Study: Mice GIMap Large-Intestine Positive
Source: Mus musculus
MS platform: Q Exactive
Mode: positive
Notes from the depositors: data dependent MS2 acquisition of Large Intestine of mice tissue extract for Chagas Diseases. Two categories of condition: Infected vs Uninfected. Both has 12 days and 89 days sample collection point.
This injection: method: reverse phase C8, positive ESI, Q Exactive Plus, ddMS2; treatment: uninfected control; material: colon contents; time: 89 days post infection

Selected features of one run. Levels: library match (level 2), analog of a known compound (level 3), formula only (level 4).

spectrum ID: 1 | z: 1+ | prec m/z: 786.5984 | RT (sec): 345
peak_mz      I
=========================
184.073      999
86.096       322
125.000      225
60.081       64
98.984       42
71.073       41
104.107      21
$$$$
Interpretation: Level 3: PC 36:2 | C44H84NO8P | [M+H]+.
Assigned peaks: 60.081: C3H10N+ | 86.096: C5H12N+ | 98.984: H4O4P+ | 125.000: C2H6O4P+ | 184.073: C5H15NO4P+

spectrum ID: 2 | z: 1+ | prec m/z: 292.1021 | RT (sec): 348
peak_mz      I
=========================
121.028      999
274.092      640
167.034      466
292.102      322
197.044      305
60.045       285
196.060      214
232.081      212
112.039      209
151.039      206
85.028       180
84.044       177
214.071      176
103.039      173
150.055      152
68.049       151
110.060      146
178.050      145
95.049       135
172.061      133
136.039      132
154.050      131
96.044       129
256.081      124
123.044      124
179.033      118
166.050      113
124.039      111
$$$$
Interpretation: Composition C11H18NO8+; not identified further. Class: Organooxygen compounds.
Assigned peaks: 60.045: C2H6NO+ | 68.049: C4H6N+ | 84.044: C4H6NO+ | 85.028: C4H5O2+ | 95.049: C6H7O+ (C5H11NO7 lost) | 96.044: C5H6NO+ (C6H12O7 lost) | 103.039: C4H7O3+ (C7H11NO5 lost) | 110.060: C6H8NO+ (C5H10O7 lost) | 112.039: C5H6NO2+ (C6H12O6 lost) | 121.028: C7H5O2+ (C4H13NO6 lost) | 123.044: C7H7O2+ (C4H11NO6 lost) | 124.039: C6H6NO2+ (C5H12O6 lost) | 136.039: C7H6NO2+ (C4H12O6 lost) | 150.055: C8H8NO2+ (C3H10O6 lost) | 151.039: C8H7O3+ (C3H11NO5 lost) | 154.050: C7H8NO3+ (C4H10O5 lost) | 166.050: C8H8NO3+ (C3H10O5 lost) | 167.034: C8H7O4+ (C3H11NO4 lost) | 172.061: C7H10NO4+ (C4H8O4 lost) | 178.050: C9H8NO3+ (C2H10O5 lost) | 179.033: C9H7O4+ (C2H11NO4 lost) | 196.060: C9H10NO4+ (C2H8O4 lost) | 197.044: C9H9O5+ (C2H9NO3 lost) | 214.071: C9H12NO5+ (C2H6O3 lost) | 232.081: C9H14NO6+ (C2H4O2 lost) | 256.081: C11H14NO6+ (2 H2O lost) | 274.092: C11H16NO7+ (H2O lost) | 292.102: C11H18NO8+ precursor

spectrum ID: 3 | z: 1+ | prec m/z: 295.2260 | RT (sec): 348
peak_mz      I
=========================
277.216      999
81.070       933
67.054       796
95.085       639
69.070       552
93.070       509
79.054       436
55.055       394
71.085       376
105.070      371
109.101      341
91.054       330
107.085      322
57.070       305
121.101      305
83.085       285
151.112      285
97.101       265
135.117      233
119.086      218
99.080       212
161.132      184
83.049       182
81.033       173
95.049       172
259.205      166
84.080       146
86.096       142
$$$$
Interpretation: [M+H]+ of FA 18:3;O, C18H30O3; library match, given at the level the spectrum supports. The places of the oxygens and of any double bond are not determined. Belongs to fatty acid.
Assigned peaks: 55.055: C4H7+ | 57.070: C4H9+ | 67.054: C5H7+ | 69.070: C5H9+ | 71.085: C5H11+ | 79.054: C6H7+ | 81.033: C5H5O+ | 81.070: C6H9+ | 83.049: C5H7O+ | 83.085: C6H11+ | 91.054: C7H7+ | 93.070: C7H9+ | 95.049: C6H7O+ | 95.085: C7H11+ | 97.101: C7H13+ (C11H18O3 lost) | 99.080: C6H11O+ (C12H20O2 lost) | 105.070: C8H9+ (C10H22O3 lost) | 107.085: C8H11+ (C10H20O3 lost) | 109.101: C8H13+ (C10H18O3 lost) | 119.086: C9H11+ (C9H20O3 lost) | 121.101: C9H13+ (C9H18O3 lost) | 135.117: C10H15+ (C8H16O3 lost) | 151.112: C10H15O+ (C8H16O2 lost) | 161.132: C12H17+ (C6H14O3 lost) | 277.216: C18H29O2+ (H2O lost)
